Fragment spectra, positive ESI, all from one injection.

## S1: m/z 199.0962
107.0853 6 C8H11+ (C2H4O4 lost)
135.0802 5 C9H11O+ (CH2O2 + H2O lost)
139.0387 11 C7H7O3+ (C3H8O lost)
153.0907 6 C9H13O2+ (CH2O2 lost)
157.0492 100 C7H9O4+ (C3H6 lost)
163.0748 5 C10H11O2+ (2 H2O lost)
181.0855 21 C10H13O3+ (H2O lost)
199.0961 61 precursor
Interpretation: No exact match. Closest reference: Frequentin, CCCC=CC=CC1CC(O)C(O)C(=O)C1C=O ([M+H]+ 253.1434), shifted by -54.0470 (-C4H6). Formula C10H14O4, [M+H]+. The formula is firmer than the structure. It comes off at 173 s.

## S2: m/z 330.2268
76.0756 10 C3H10NO+
81.0697 8 C6H9+
84.0807 4 C5H10N+
115.0388 5 C5H7O3+
116.1068 100 C6H14NO+
117.1101 4
123.1166 27 C9H15+
142.1224 5 C8H16NO+
330.2268 50 precursor
Interpretation: Likely formula C17H31NO5 ([M+H]+, ion C17H32NO5+). Class: Fatty Acyls. (p = 0.96). It comes off at 173 s.
Possible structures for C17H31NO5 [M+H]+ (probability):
COCCN1C(C)(C)CC(OC(=O)CCCC(=O)O)CC1(C)C (in silico), p=0.09
COCCN1C(C)(C)CC(OC(=O)CCC(=O)OC)CC1(C)C (in silico), p=0.06
something else, p=0.85

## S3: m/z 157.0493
71.0490 3 C4H7O+ (C3H2O3 lost)
95.0125 36 C5H3O2+ (C2H6O2 lost)
95.0489 4 C6H7O+ (CH2O3 lost)
97.0282 25 C5H5O2+ (C2H4O2 lost)
115.0387 4 C5H7O3+ (C2H2O lost)
139.0386 20 C7H7O3+ (H2O lost)
157.0491 100 precursor
Interpretation: Ion formula C7H9O4+; adduct and structure open. (p = 1.00). It comes off at 174 s.

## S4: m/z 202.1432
67.0542 5 C5H7+
79.0541 4 C6H7+
81.0697 7 C6H9+
93.0697 6 C7H9+
95.0853 5 C7H11+
107.0853 4 C8H11+ (C2H9NO3 lost)
110.0598 5 C6H8NO+ (C4H12O2 lost)
121.1009 8
123.1165 6 C9H15+ (CH5NO3 lost)
137.0269 4
138.1275 4 C9H16N+ (CH2O2 + H2O lost)
157.0493 5
158.0524 9
159.0541 22
160.0569 9
165.0910 10
166.0942 4
166.1222 5 C10H16NO+ (2 H2O lost)
183.1033 5
184.1328 100 C10H18NO2+ (H2O lost)
185.1362 6
202.1433 83 precursor
Interpretation: Ion formula C10H20NO3+; adduct and structure open. (p = 0.99). It comes off at 174 s.

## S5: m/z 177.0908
144.0567 54 C10H8O+•
159.0801 100 C11H11O+ (H2O lost)
160.0837 8
177.0903 5 precursor
Interpretation: Ion formula C11H13O2+; adduct and structure open. (p = 1.00). It comes off at 175 s.

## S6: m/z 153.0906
67.0542 30 C5H7+ (C4H6O2 lost)
79.0541 8 C6H7+ (C3H6O2 lost)
81.0697 5 C6H9+ (C3H4O2 lost)
83.0490 11 C5H7O+ (C4H6O lost)
93.0333 7 C6H5O+ (C3H8O lost)
107.0853 34 C8H11+ (CH2O2 lost)
111.0438 100 C6H7O2+ (C3H6 lost)
112.0471 4
135.0801 13 C9H11O+ (H2O lost)
153.0906 21 precursor
Interpretation: Ion formula C9H13O2+; adduct and structure open. (p = 0.99). It comes off at 176 s.

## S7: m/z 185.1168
57.0701 8 C4H9+
67.0542 11 C5H7+
79.0541 16 C6H7+
81.0697 38 C6H9+
85.0282 4 C4H5O2+
93.0697 22 C7H9+ (C3H8O3 lost)
95.0853 7 C7H11+ (C3H6O3 lost)
97.0646 5 C6H9O+ (C4H8O2 lost)
102.0548 7
102.0912 8
111.0438 5 C6H7O2+ (C4H10O lost)
121.1009 100
122.1042 6
123.0802 5 C8H11O+ (C2H6O2 lost)
123.1165 10 C9H15+ (CH2O3 lost)
125.0594 17 C7H9O2+ (C3H8O lost)
131.0853 4 C10H11+ (3 H2O lost)
139.0751 9 C8H11O2+ (C2H6O lost)
139.1114 9 C9H15O+ (CH2O2 lost)
149.0958 19 C10H13O+ (2 H2O lost)
167.0699 5
167.1063 57 C10H15O2+ (H2O lost)
185.1168 28 precursor
Interpretation: Likely formula C10H16O3 ([M+H]+, ion C10H17O3+). (p = 0.94). It comes off at 176 s.

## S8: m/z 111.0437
55.0180 5 C3H3O+ (C3H4O lost)
55.0544 20 C4H7+ (C2O2 lost)
65.0386 27 C5H5+ (CH2O2 lost)
67.0542 100 C5H7+ (CO2 lost)
68.0495 5
69.0698 10
83.0490 44 C5H7O+ (CO lost)
87.0038 9
93.0333 23 C6H5O+ (H2O lost)
93.0697 6
111.0438 68 precursor
Interpretation: Ion formula C6H7O2+; adduct and structure open. (p = 1.00) Co-elutes with S6, which gives this ion as a fragment: possibly formed in the source. It comes off at 177 s.

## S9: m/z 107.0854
65.0386 20 C5H5+ (C3H6 lost)
67.0542 8 C5H7+ (C3H4 lost)
79.0541 100 C6H7+ (C2H4 lost)
80.0493 11
91.0540 83 C7H7+ (CH4 lost)
92.0571 4
95.0489 12
105.0697 36
107.0853 93 precursor
Interpretation: Ion formula C8H11+; adduct and structure open. (p = 1.00) May be an in-source fragment of S6. It comes off at 177 s.

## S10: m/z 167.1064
67.0542 9 C5H7+
79.0541 34 C6H7+ (C4H8O2 lost)
81.0697 19 C6H9+ (C4H6O2 lost)
84.9595 16
93.0697 46 C7H9+ (C3H6O2 lost)
95.0853 9 C7H11+ (C3H4O2 lost)
97.0646 9 C6H9O+ (C4H6O lost)
102.9701 5
107.0853 13 C8H11+ (C2H4O2 lost)
111.0438 12 C6H7O2+ (C4H8 lost)
121.0647 5 C8H9O+ (C2H6O lost)
121.1009 100
122.1042 7
123.0801 33 C8H11O+ (C2H4O lost)
125.0594 19 C7H9O2+ (C3H6 lost)
131.0853 7 C10H11+ (2 H2O lost)
139.1114 5 C9H15O+ (CO lost)
149.0957 21 C10H13O+ (H2O lost)
167.1062 31 precursor
Interpretation: Ion formula C10H15O2+; adduct and structure open. (p = 1.00). It comes off at 178 s.

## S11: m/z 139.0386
53.0025 12 C3HO+ (C4H6O2 lost)
55.0545 8 C4H7+ (C3O3 lost)
65.0385 7 C5H5+ (C2H2O3 lost)
67.0543 8 C5H7+ (C2O3 lost)
69.0334 8 C4H5O+ (C3H2O2 lost)
69.0699 6
79.0541 9
81.0697 13
83.0490 34 C5H7O+ (C2O2 lost)
93.0333 7 C6H5O+ (CH2O2 lost)
93.0697 19
95.0126 92 C5H3O2+ (C2H4O lost)
95.0490 21 C6H7O+ (CO2 lost)
95.0853 7
97.0283 29 C5H5O2+ (C2H2O lost)
97.0646 15
111.0438 35 C6H7O2+ (CO lost)
111.0801 5
115.0386 4
116.9658 8
120.0442 10
121.0282 100 C7H5O2+ (H2O lost)
121.1009 12
122.0314 6
139.0388 71 precursor
Interpretation: Ion formula C7H7O3+; adduct and structure open. (p = 0.99). It comes off at 178 s.

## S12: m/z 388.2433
69.0698 10 C5H9+
85.0646 59 C5H9O+
90.0548 10 C3H8NO2+
95.0853 35 C7H11+
97.1010 5 C7H13+
111.0802 6 C7H11O+
113.0958 13 C7H13O+
114.0912 6 C6H12NO+
115.0864 12 C5H11N2O+
123.0801 12 C8H11O+
123.1165 9 C9H15+
137.0959 6 C9H13O+
137.1323 5 C10H17+
139.0751 30 C8H11O2+
140.0702 5 C7H10NO2+
141.0657 5 C6H9N2O2+
141.0907 26 C8H13O2+
142.0859 33 C7H12NO2+
143.0808 7 C6H11N2O2+
159.1013 10 C8H15O3+
161.0917 19 C6H13N2O3+
165.1270 19 C11H17O+
167.1426 10 C11H19O+
183.1375 11 C11H19O2+
193.1219 19 C12H17O2+
198.1121 5 C10H16NO3+
211.1323 12 C12H19O3+
222.1484 4 C13H20NO2+
254.1745 6 C14H24NO3+
264.1589 15 C15H22NO3+
282.1693 100 C15H24NO4+
283.1728 10
300.1796 10 C15H26NO5+ (C3H8N2O lost)
347.0725 4
353.2058 8 C18H29N2O5+ (H2O + NH3 lost)
371.2167 16 C18H31N2O6+ (NH3 lost)
Interpretation: Likely formula C18H30N2O6 ([M+NH4]+, ion C18H34N3O6+). (p = 0.82). It comes off at 178 s.

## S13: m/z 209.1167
67.0542 10 C5H7+
69.0698 100 C5H9+
71.0490 29 C4H7O+
79.0540 12 C6H7+
81.0697 11 C6H9+
91.0540 19 C7H7+
93.0697 21 C7H9+
95.0489 13 C6H7O+
97.0646 19 C6H9O+
105.0696 15 C8H9+
107.0489 10 C7H7O+
107.0853 15 C8H11+
111.0438 9 C6H7O2+ (C6H10O lost)
117.0697 8 C9H9+ (C3H8O3 lost)
119.0852 14 C9H11+ (C3H6O3 lost)
121.0645 32 C8H9O+ (C4H8O2 lost)
121.1009 19
123.0437 58 C7H7O2+ (C5H10O lost)
125.0594 10 C7H9O2+ (C5H8O lost)
131.0853 18 C10H11+ (C2H6O3 lost)
135.0438 9 C8H7O2+ (C4H10O lost)
135.0800 9 C9H11O+ (C3H6O2 lost)
135.1165 18 C10H15+ (C2H2O3 lost)
141.0543 15 C7H9O3+ (C5H8 lost)
145.1008 63 C11H13+ (CH2O2 + H2O lost)
149.0594 10 C9H9O2+ (C3H8O lost)
149.0957 22 C10H13O+ (C2H4O2 lost)
151.0386 10 C8H7O3+ (C4H10 lost)
153.0542 34 C8H9O3+ (C4H8 lost)
163.0749 19 C10H11O2+ (C2H6O lost)
163.1113 67 C11H15O+ (CH2O2 lost)
167.0699 28 C9H11O3+ (C3H6 lost)
173.0956 40 C12H13O+ (2 H2O lost)
191.0699 56
191.1061 85 C12H15O2+ (H2O lost)
209.1163 65 precursor
Interpretation: Ion formula C12H17O3+; adduct and structure open. (p = 1.00). It comes off at 179 s.

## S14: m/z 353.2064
55.0544 5 C4H7+
95.0853 45 C7H11+
97.1010 8 C7H13+
112.0754 12 C6H10NO+
113.0708 6 C5H9N2O+
115.0863 9 C5H11N2O+
123.0802 100 C8H11O+
124.0836 5
137.1323 5 C10H17+
140.0703 32 C7H10NO2+
141.0656 40 C6H9N2O2+
141.0899 8 C8H13O2+
142.0859 28 C7H12NO2+
143.0806 4 C6H11N2O2+
161.0917 10 C6H13N2O3+
165.1270 69 C11H17O+
166.1313 5
186.0758 5 C8H12NO4+
187.0709 14 C7H11N2O4+
193.1221 6 C12H17O2+
229.1181 6 C10H17N2O4+
236.1641 4 C14H22NO2+
257.1125 15 C11H17N2O5+ (C7H12 lost)
264.1589 44 C15H22NO3+ (C3H7NO2 lost)
265.1625 4
282.1692 6 C15H24NO4+ (C3H5NO lost)
304.0806 10
312.0527 6
322.0911 4
353.2059 34 precursor
Interpretation: Ion formula C18H29N2O5+; adduct and structure open. (p = 0.93). It comes off at 182 s.

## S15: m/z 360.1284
81.0333 100 C5H5O+
83.0489 9 C5H7O+
85.0282 10 C4H5O2+
109.0281 18 C6H5O2+
111.0438 50 C6H7O2+
125.0593 7 C7H9O2+
127.0387 24 C6H7O3+
139.0386 91 C7H7O3+
143.0699 10 C7H11O3+
153.0542 42 C8H9O3+
153.0902 6 C9H13O2+
155.0334 42 C7H7O4+
157.0492 12 C7H9O4+
171.0647 58 C8H11O4+
174.0670 6
189.0753 7 C8H13O5+
227.0569 4
233.0797 5 C13H13O4+
299.0881 11
317.1009 14
360.1251 9 precursor
Interpretation: Ion formula C15H22NO9+; adduct and structure open. (p = 0.99). It comes off at 183 s.

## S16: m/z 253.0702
121.0645 6 C8H9O+
149.0593 15 C9H9O2+
175.0385 71 C10H7O3+ (C2H6O3 lost)
176.0418 5
177.0541 57 C10H9O3+ (C2H4O3 lost)
193.0491 12 C10H9O4+ (C2H4O2 lost)
203.0334 32 C11H7O4+ (CH6O2 lost)
221.0439 100 C11H9O5+ (CH4O lost)
222.0472 7
235.1072 46
253.0705 18 precursor
Interpretation: Likely formula C12H12O6 ([M+H]+, ion C12H13O6+). (p = 0.83). It comes off at 183 s.

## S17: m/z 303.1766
113.0594 11 C6H9O2+
165.0879 100 C6H9N6+
195.0985 76
Interpretation: Ion formula C11H23N6O4+; adduct and structure open. (p = 0.90). It comes off at 184 s.

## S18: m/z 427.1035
55.0181 4 C3H3O+
59.0605 4
67.0542 6 C5H7+
79.0541 10 C6H7+
81.0334 5 C5H5O+
81.0697 23 C6H9+
95.0853 65 C7H11+
105.0696 5 C8H9+
113.0417 4 C6H9S+
123.0438 15 C7H7O2+
123.0801 100 C8H11O+
124.0837 4
131.0522 12 C6H11OS+
141.0905 5 C8H13O2+
151.0386 8 C8H7O3+
167.0334 14 C8H7O4+
169.0492 15 C8H9O4+
177.0540 4 C10H9O3+
193.0491 29 C10H9O4+
195.0286 15 C9H7O5+
205.0491 10 C11H9O4+
233.0439 11 C12H9O5+
245.1168 5 C15H17O3+
259.0629 70 C11H15O5S+
260.0660 6
261.0386 7 C13H9O6+
273.1116 23 C16H17O4+
277.0729 6 C11H17O6S+
279.0496 5 C13H11O7+
291.1220 52 C16H19O5+
292.1252 5
409.0949 6 C19H21O8S+ (H2O lost)
427.1056 29 precursor
Interpretation: Likely formula C19H22O9S ([M+H]+, ion C19H23O9S+). Class: Macrolides and analogues. (p = 0.99). It comes off at 185 s.
Possible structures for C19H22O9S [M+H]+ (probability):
CC1CCCC(S(=O)CC(=O)C(=O)O)CC(=O)c2c(O)cc(O)cc2CC(=O)O1 (in silico), p=0.07
Cyclosulfoxicurvularin, CC1CCCC2C(C(=O)c3c(O)cc(O)cc3CC(=O)O1)C(O)(C(=O)O)C[S+]2[O-], p=0.05
something else, p=0.88

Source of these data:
Organism: Alternaria
MS platform: Q Exactive
Method: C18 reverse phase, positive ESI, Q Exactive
Material: fungal culture extract
Time: 3 weeks
Extract: ethyl acetate
Study: Chemical and Genetic Fungal Diversity
